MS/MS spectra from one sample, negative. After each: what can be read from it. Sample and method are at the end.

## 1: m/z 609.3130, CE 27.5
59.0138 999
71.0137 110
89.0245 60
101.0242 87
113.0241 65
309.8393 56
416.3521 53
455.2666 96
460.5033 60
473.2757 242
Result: Tentative composition C28H49O14-. Confidence 0.81.
Assigned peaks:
- m/z 59.0138 C2H3O2-
- m/z 71.0137 C3H3O2-
- m/z 89.0245 C3H5O3-
- m/z 101.0242 C4H5O3-
- m/z 113.0241 C5H5O3-
- m/z 455.2666 C24H39O8-
- m/z 473.2757 C24H41O9-

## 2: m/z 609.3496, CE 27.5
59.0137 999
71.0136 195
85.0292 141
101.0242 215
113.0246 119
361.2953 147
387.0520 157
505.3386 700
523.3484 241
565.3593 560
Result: Ion formula C29H53O13-; adduct and structure open. Confidence 0.95.
Assigned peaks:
- m/z 59.0137 C2H3O2-
- m/z 71.0136 C3H3O2-
- m/z 85.0292 C4H5O2-
- m/z 101.0242 C4H5O3-
- m/z 113.0246 C5H5O3-
- m/z 361.2953 C20H41O5-
- m/z 505.3386 C26H49O9-
- m/z 523.3484 C26H51O10- loss of C3H2O3
- m/z 565.3593 C28H53O11- loss of CO2

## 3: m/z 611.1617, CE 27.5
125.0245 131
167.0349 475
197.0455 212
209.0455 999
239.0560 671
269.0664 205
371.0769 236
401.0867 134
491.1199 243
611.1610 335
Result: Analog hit: a known compound | O=C1CC(c2ccc(O)c(O)c2)Oc2c1c(OC1OC(CO)C(O)C(O)C1O)cc(O)c2C1OCC(O)C(O)C1O | [M-H]- | delta +30.0106 | +CH2O. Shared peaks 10, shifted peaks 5. That gives C27H32O16 ([M-H]-). The link is tentative.
Assigned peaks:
- m/z 167.0349 C8H7O4-
- m/z 197.0455 C9H9O5-
- m/z 209.0455 C10H9O5-
- m/z 239.0560 C11H11O6-
- m/z 269.0664 C12H13O7-
- m/z 371.0769 C19H15O8-
- m/z 491.1199 C23H23O12-
- m/z 611.1610 C27H31O16- precursor

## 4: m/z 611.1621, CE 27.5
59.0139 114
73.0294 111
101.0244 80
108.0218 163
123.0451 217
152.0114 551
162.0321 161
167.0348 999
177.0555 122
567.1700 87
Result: [M-H]- of C27H32O16: COc1cc(C(=O)OCC2(O)COC(OC3C(Oc4ccc(C(=O)O)cc4OC)OC(CO)C(O)C3O)C2O)ccc1O, or an isomer much like it. Class: Tannins. Confidence 0.97.
Assigned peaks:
- m/z 59.0139 C2H3O2-
- m/z 73.0294 C3H5O2-
- m/z 101.0244 C4H5O3-
- m/z 108.0218 C6H4O2-•
- m/z 123.0451 C7H7O2-
- m/z 152.0114 C7H4O4-•
- m/z 162.0321 C9H6O3-•
- m/z 167.0348 C8H7O4-
- m/z 177.0555 C10H9O3-
Candidates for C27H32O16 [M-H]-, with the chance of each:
- COc1cc(C(=O)OCC2(O)COC(OC3C(Oc4ccc(C(=O)O)cc4OC)OC(CO)C(O)C3O)C2O)ccc1O (0.14)
- not listed (0.86)

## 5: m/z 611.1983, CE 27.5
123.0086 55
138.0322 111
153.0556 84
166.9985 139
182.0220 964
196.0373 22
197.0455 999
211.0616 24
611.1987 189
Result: Ion C28H35O15-, likely [M-H]- of C28H36O15; structure open. Confidence 0.99.
Assigned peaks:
- m/z 138.0322 C7H6O3-•
- m/z 153.0556 C8H9O3-
- m/z 182.0220 C8H6O5-•
- m/z 197.0455 C9H9O5-
- m/z 611.1987 C28H35O15- precursor
Candidates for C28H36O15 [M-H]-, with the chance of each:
- Eryciboside h, COc1cc(C(=O)OCC2(O)COC(OCC3OC(OCCc4ccc(O)cc4)C(O)C(O)C3O)C2O)cc(OC)c1O (0.30)
- COc1cc(C(=O)OCC2(O)COC(OC3C(OCCc4ccc(O)cc4)OC(CO)C(O)C3O)C2O)cc(OC)c1O (0.05)
- not listed (0.65)

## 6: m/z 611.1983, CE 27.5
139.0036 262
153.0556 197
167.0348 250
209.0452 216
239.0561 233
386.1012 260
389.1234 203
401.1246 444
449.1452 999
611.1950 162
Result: Ion C28H35O15-, likely [M-H]- of C28H36O15; structure open. Confidence 0.99.
Assigned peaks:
- m/z 153.0556 C8H9O3-
- m/z 167.0348 C8H7O4-
- m/z 209.0452 C10H9O5-
- m/z 239.0561 C11H11O6-
- m/z 386.1012 C20H18O8-•
- m/z 401.1246 C21H21O8-
- m/z 449.1452 C22H25O10-
- m/z 611.1950 C28H35O15- precursor

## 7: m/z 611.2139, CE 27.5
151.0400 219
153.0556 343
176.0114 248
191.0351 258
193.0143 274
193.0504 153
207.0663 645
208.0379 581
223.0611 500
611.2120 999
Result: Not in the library, but it fragments like HDPP-syringaresinol (COc1cc(C(=O)C(CO)Oc2c(OC)cc(C3OCC4C(c5cc(OC)c(O)c(OC)c5)OCC34)cc2OC)cc(OC)c1O) offset by -30.0106 = -CH2O. (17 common, 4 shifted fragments) Formula C32H36O12, [M-H]-. The link is tentative.
Assigned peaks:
- m/z 151.0400 C8H7O3-
- m/z 153.0556 C8H9O3-
- m/z 191.0351 C10H7O4-
- m/z 193.0143 C9H5O5-
- m/z 193.0504 C10H9O4-
- m/z 207.0663 C11H11O4-
- m/z 208.0379 C10H8O5-•
- m/z 223.0611 C11H11O5-
- m/z 611.2120 C32H35O12- precursor

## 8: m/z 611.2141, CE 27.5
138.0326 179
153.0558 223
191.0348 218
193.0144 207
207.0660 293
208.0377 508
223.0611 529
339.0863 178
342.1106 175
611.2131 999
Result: Ion C32H35O12-, likely [M-H]- of C32H36O12; structure open. Confidence 0.93.
Assigned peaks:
- m/z 138.0326 C7H6O3-•
- m/z 153.0558 C8H9O3-
- m/z 191.0348 C10H7O4-
- m/z 193.0144 C9H5O5-
- m/z 207.0660 C11H11O4-
- m/z 208.0377 C10H8O5-•
- m/z 223.0611 C11H11O5-
- m/z 342.1106 C19H18O6-•
- m/z 611.2131 C32H35O12- precursor

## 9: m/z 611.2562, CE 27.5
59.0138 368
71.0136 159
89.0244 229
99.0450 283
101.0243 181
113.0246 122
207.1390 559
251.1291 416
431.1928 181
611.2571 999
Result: Ion formula C26H43O16-; adduct and structure open. Confidence 0.98.
Assigned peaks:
- m/z 59.0138 C2H3O2-
- m/z 71.0136 C3H3O2-
- m/z 89.0244 C3H5O3-
- m/z 99.0450 C5H7O2-
- m/z 101.0243 C4H5O3-
- m/z 113.0246 C5H5O3-
- m/z 207.1390 C13H19O2-
- m/z 251.1291 C14H19O4-
- m/z 431.1928 C20H31O10-
- m/z 611.2571 C26H43O16- precursor

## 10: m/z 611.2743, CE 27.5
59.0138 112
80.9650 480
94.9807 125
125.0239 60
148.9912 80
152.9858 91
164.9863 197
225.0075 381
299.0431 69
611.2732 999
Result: Ion C27H47O13S-, likely [M-H]- of C27H48O13S; structure open. Confidence 0.91.
Assigned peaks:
- m/z 59.0138 C2H3O2-
- m/z 80.9650 HO3S-
- m/z 94.9807 CH3O3S-
- m/z 125.0239 C6H5O3-
- m/z 148.9912 C4H5O4S-
- m/z 152.9858 C3H5O5S-
- m/z 164.9863 C4H5O5S-
- m/z 225.0075 C6H9O7S-
- m/z 611.2732 C27H47O13S- precursor

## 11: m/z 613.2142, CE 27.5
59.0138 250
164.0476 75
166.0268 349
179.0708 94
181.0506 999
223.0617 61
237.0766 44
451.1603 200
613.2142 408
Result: Ion C28H37O15-, likely [M-H]- of C28H38O15; structure open. Class: Lignan glycosides. Confidence 0.98.
Assigned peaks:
- m/z 59.0138 C2H3O2-
- m/z 166.0268 C8H6O4-•
- m/z 179.0708 C10H11O3-
- m/z 181.0506 C9H9O4-
- m/z 223.0617 C11H11O5-
- m/z 237.0766 C12H13O5-
- m/z 451.1603 C22H27O10-
- m/z 613.2142 C28H37O15- precursor

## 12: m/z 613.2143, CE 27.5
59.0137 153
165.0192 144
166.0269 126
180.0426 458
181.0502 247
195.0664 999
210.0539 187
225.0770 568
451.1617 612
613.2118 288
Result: Ion C28H37O15-, likely [M-H]- of C28H38O15; structure open. Confidence 0.99.
Assigned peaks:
- m/z 59.0137 C2H3O2-
- m/z 165.0192 C8H5O4-
- m/z 166.0269 C8H6O4-•
- m/z 180.0426 C9H8O4-•
- m/z 181.0502 C9H9O4-
- m/z 195.0664 C10H11O4-
- m/z 210.0539 C10H10O5-•
- m/z 225.0770 C11H13O5-
- m/z 451.1617 C22H27O10-
- m/z 613.2118 C28H37O15- precursor

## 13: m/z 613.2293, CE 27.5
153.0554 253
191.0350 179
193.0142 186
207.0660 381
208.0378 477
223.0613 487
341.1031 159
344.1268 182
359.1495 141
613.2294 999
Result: Ion C32H37O12-, likely [M-H]- of C32H38O12; structure open. Confidence 0.92.
Assigned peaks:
- m/z 153.0554 C8H9O3-
- m/z 191.0350 C10H7O4-
- m/z 193.0142 C9H5O5-
- m/z 207.0660 C11H11O4-
- m/z 208.0378 C10H8O5-•
- m/z 223.0613 C11H11O5-
- m/z 341.1031 C19H17O6-
- m/z 344.1268 C19H20O6-•
- m/z 359.1495 C20H23O6-
- m/z 613.2294 C32H37O12- precursor

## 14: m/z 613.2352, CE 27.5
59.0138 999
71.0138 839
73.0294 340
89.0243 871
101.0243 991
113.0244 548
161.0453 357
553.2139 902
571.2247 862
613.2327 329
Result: Tentative composition C25H41O17-. Confidence 0.82.
Assigned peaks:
- m/z 59.0138 C2H3O2-
- m/z 71.0138 C3H3O2-
- m/z 73.0294 C3H5O2-
- m/z 89.0243 C3H5O3-
- m/z 101.0243 C4H5O3-
- m/z 113.0244 C5H5O3-
- m/z 161.0453 C6H9O5-
- m/z 553.2139 C23H37O15- loss of C2H4O2
- m/z 571.2247 C23H39O16- loss of C2H2O
- m/z 613.2327 C25H41O17- precursor

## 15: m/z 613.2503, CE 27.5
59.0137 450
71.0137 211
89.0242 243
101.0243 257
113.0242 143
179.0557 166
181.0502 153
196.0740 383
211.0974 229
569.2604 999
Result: Ion formula C29H41O14-; adduct and structure open. Class: Prenol lipids. Confidence 1.00.
Assigned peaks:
- m/z 59.0137 C2H3O2-
- m/z 71.0137 C3H3O2-
- m/z 89.0242 C3H5O3-
- m/z 101.0243 C4H5O3-
- m/z 113.0242 C5H5O3-
- m/z 179.0557 C6H11O6-
- m/z 181.0502 C9H9O4-
- m/z 196.0740 C10H12O4-•
- m/z 211.0974 C11H15O4-
- m/z 569.2604 C28H41O12- loss of CO2

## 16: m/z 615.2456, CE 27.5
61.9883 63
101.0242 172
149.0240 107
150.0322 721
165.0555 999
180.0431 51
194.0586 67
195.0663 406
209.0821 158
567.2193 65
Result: Ion C32H39O12-, likely [M-H]- of C32H40O12; structure open. Confidence 0.91.
Assigned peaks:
- m/z 101.0242 C4H5O3-
- m/z 149.0240 C8H5O3-
- m/z 150.0322 C8H6O3-•
- m/z 165.0555 C9H9O3-
- m/z 195.0663 C10H11O4-
- m/z 209.0821 C11H13O4-

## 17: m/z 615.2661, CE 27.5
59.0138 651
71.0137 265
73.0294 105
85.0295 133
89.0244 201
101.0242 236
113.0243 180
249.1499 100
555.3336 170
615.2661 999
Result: Ion formula C29H43O14-; adduct and structure open. Confidence 1.00.
Assigned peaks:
- m/z 59.0138 C2H3O2-
- m/z 71.0137 C3H3O2-
- m/z 73.0294 C3H5O2-
- m/z 85.0295 C4H5O2-
- m/z 89.0244 C3H5O3-
- m/z 101.0242 C4H5O3-
- m/z 113.0243 C5H5O3-
- m/z 249.1499 C15H21O3-
- m/z 615.2661 C29H43O14- precursor

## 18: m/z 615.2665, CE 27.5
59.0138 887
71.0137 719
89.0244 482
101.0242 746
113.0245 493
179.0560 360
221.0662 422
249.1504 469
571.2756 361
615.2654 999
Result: Ion C29H43O14-, likely [M-H]- of C29H44O14; structure open. Confidence 0.96.
Assigned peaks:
- m/z 59.0138 C2H3O2-
- m/z 71.0137 C3H3O2-
- m/z 89.0244 C3H5O3-
- m/z 101.0242 C4H5O3-
- m/z 113.0245 C5H5O3-
- m/z 179.0560 C6H11O6-
- m/z 221.0662 C8H13O7-
- m/z 249.1504 C15H21O3-
- m/z 571.2756 C28H43O12- loss of CO2
- m/z 615.2654 C29H43O14- precursor

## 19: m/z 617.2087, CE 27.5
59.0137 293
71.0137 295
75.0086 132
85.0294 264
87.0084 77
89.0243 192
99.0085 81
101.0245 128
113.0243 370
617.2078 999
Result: Ion formula C27H37O16-; adduct and structure open. Confidence 0.99.
Assigned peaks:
- m/z 59.0137 C2H3O2-
- m/z 71.0137 C3H3O2-
- m/z 75.0086 C2H3O3-
- m/z 85.0294 C4H5O2-
- m/z 87.0084 C3H3O3-
- m/z 89.0243 C3H5O3-
- m/z 99.0085 C4H3O3-
- m/z 101.0245 C4H5O3-
- m/z 113.0243 C5H5O3-
- m/z 617.2078 C27H37O16- precursor

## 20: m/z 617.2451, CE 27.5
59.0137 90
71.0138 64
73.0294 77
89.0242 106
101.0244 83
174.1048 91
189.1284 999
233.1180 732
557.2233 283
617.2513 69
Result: Ion formula C28H41O15-; adduct and structure open. Confidence 0.97.
Assigned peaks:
- m/z 59.0137 C2H3O2-
- m/z 71.0138 C3H3O2-
- m/z 73.0294 C3H5O2-
- m/z 89.0242 C3H5O3-
- m/z 101.0244 C4H5O3-
- m/z 189.1284 C13H17O-
- m/z 233.1180 C14H17O3-
- m/z 557.2233 C26H37O13- loss of C2H4O2
- m/z 617.2513 C28H41O15- precursor

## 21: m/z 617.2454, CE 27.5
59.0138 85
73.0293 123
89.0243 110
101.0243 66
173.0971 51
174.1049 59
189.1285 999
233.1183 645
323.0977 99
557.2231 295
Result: Ion formula C28H41O15-; adduct and structure open. Confidence 0.97.
Assigned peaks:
- m/z 59.0138 C2H3O2-
- m/z 73.0293 C3H5O2-
- m/z 89.0243 C3H5O3-
- m/z 101.0243 C4H5O3-
- m/z 173.0971 C12H13O-
- m/z 189.1285 C13H17O-
- m/z 233.1183 C14H17O3-
- m/z 557.2231 C26H37O13- loss of C2H4O2

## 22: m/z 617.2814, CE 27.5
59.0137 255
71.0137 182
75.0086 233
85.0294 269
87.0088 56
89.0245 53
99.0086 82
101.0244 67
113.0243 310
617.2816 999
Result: Ion formula C29H45O14-; adduct and structure open. Confidence 0.99.
Assigned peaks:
- m/z 59.0137 C2H3O2-
- m/z 71.0137 C3H3O2-
- m/z 75.0086 C2H3O3-
- m/z 85.0294 C4H5O2-
- m/z 87.0088 C3H3O3-
- m/z 89.0245 C3H5O3-
- m/z 99.0086 C4H3O3-
- m/z 101.0244 C4H5O3-
- m/z 113.0243 C5H5O3-
- m/z 617.2816 C29H45O14- precursor

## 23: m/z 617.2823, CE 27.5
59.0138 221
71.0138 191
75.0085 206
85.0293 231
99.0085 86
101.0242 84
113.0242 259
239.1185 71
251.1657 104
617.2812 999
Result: Ion formula C29H45O14-; adduct and structure open. Confidence 0.99.
Assigned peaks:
- m/z 59.0138 C2H3O2-
- m/z 71.0138 C3H3O2-
- m/z 75.0085 C2H3O3-
- m/z 85.0293 C4H5O2-
- m/z 99.0085 C4H3O3-
- m/z 101.0242 C4H5O3-
- m/z 113.0242 C5H5O3-
- m/z 251.1657 C15H23O3-
- m/z 617.2812 C29H45O14- precursor

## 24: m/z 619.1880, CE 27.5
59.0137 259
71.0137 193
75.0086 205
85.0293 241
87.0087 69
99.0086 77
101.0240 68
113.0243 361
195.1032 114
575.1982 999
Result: Ion C26H35O17-, likely [M-H]- of C26H36O17; structure open. Confidence 0.97.
Assigned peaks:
- m/z 59.0137 C2H3O2-
- m/z 71.0137 C3H3O2-
- m/z 75.0086 C2H3O3-
- m/z 85.0293 C4H5O2-
- m/z 87.0087 C3H3O3-
- m/z 99.0086 C4H3O3-
- m/z 101.0240 C4H5O3-
- m/z 113.0243 C5H5O3-
- m/z 195.1032 C11H15O3-
- m/z 575.1982 C25H35O15- loss of CO2

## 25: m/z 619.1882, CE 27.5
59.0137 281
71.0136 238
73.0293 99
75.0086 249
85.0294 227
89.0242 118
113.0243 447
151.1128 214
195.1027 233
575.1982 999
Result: Ion C26H35O17-, likely [M-H]- of C26H36O17; structure open. Confidence 0.97.
Assigned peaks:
- m/z 59.0137 C2H3O2-
- m/z 71.0136 C3H3O2-
- m/z 73.0293 C3H5O2-
- m/z 75.0086 C2H3O3-
- m/z 85.0294 C4H5O2-
- m/z 89.0242 C3H5O3-
- m/z 113.0243 C5H5O3-
- m/z 151.1128 C10H15O-
- m/z 195.1027 C11H15O3-
- m/z 575.1982 C25H35O15- loss of CO2

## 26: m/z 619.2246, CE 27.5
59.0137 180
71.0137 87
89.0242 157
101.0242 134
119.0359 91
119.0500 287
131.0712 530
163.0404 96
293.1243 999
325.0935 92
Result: Ion formula C27H39O16-; adduct and structure open. Confidence 0.96.
Assigned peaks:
- m/z 59.0137 C2H3O2-
- m/z 71.0137 C3H3O2-
- m/z 89.0242 C3H5O3-
- m/z 101.0242 C4H5O3-
- m/z 119.0359 C4H7O4-
- m/z 119.0500 C8H7O-
- m/z 131.0712 C6H11O3-
- m/z 163.0404 C9H7O3-
- m/z 293.1243 C12H21O8-
- m/z 325.0935 C15H17O8-

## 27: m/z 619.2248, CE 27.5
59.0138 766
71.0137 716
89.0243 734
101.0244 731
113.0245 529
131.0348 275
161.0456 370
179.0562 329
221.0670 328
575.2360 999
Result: Ion formula C27H39O16-; adduct and structure open. Confidence 0.90.
Assigned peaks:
- m/z 59.0138 C2H3O2-
- m/z 71.0137 C3H3O2-
- m/z 89.0243 C3H5O3-
- m/z 101.0244 C4H5O3-
- m/z 113.0245 C5H5O3-
- m/z 131.0348 C5H7O4-
- m/z 161.0456 C6H9O5-
- m/z 179.0562 C6H11O6-
- m/z 221.0670 C8H13O7-
- m/z 575.2360 C26H39O14- loss of CO2

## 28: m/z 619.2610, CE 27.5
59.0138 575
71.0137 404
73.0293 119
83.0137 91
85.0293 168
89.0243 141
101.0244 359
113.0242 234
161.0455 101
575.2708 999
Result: Ion formula C28H43O15-; adduct and structure open. Confidence 0.99.
Assigned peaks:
- m/z 59.0138 C2H3O2-
- m/z 71.0137 C3H3O2-
- m/z 73.0293 C3H5O2-
- m/z 83.0137 C4H3O2-
- m/z 85.0293 C4H5O2-
- m/z 89.0243 C3H5O3-
- m/z 101.0244 C4H5O3-
- m/z 113.0242 C5H5O3-
- m/z 161.0455 C6H9O5-
- m/z 575.2708 C27H43O13- loss of CO2

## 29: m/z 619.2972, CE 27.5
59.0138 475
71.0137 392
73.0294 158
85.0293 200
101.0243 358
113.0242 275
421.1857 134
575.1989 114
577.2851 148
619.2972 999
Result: Ion formula C29H47O14-; adduct and structure open. Class: Prenol lipids. Confidence 0.99.
Assigned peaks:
- m/z 59.0138 C2H3O2-
- m/z 71.0137 C3H3O2-
- m/z 73.0294 C3H5O2-
- m/z 85.0293 C4H5O2-
- m/z 101.0243 C4H5O3-
- m/z 113.0242 C5H5O3-
- m/z 619.2972 C29H47O14- precursor

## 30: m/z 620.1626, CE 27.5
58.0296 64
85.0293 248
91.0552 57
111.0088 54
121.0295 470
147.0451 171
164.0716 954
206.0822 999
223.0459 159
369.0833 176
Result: Formula only (level 4): C28H31NO15, [M-H]-.
Assigned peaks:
- m/z 58.0296 C2H4NO-
- m/z 85.0293 C4H5O2-
- m/z 91.0552 C7H7-
- m/z 111.0088 C5H3O3-
- m/z 121.0295 C7H5O2-
- m/z 147.0451 C9H7O2-
- m/z 164.0716 C9H10NO2-
- m/z 206.0822 C11H12NO3-
- m/z 223.0459 C7H11O8-
- m/z 369.0833 C16H17O10-

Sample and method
Organism listed for the study: Selaginella moellendorffii
Mass spectrometer: Q Exactive
Dataset: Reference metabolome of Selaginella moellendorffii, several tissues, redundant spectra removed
